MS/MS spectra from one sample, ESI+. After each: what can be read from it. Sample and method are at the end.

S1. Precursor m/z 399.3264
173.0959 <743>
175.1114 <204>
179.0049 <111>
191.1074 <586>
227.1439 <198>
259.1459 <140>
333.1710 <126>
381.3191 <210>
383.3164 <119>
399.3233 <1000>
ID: Composition C27H43O2+; not identified further. Confidence 0.97. Retention 526 s.
Assigned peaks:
- m/z 173.0959 C12H13O+
- m/z 175.1114 C12H15O+
- m/z 191.1074 C12H15O2+
- m/z 227.1439 C16H19O+
- m/z 381.3191 C27H41O+ (H2O lost)
- m/z 399.3233 precursor

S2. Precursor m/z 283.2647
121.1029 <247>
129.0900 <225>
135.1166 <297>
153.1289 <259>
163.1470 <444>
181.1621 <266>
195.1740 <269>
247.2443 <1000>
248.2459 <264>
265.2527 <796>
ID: Composition C18H35O2+; not identified further. Confidence 0.97. Retention 537 s.
Assigned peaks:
- m/z 121.1029 C9H13+
- m/z 129.0900 C7H13O2+
- m/z 135.1166 C10H15+
- m/z 153.1289 C10H17O+
- m/z 195.1740 C13H23O+ (C5H12O lost)
- m/z 247.2443 C18H31+ (2 H2O lost)
- m/z 265.2527 C18H33O+ (H2O lost)

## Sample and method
Species: Cyanobacteria
Instrument: maXis
Preparation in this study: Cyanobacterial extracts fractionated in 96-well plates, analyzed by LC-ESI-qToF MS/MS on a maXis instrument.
Sample: method: LC-ESI-qToF MS/MS, maXis
Data set: Cyanobacteria
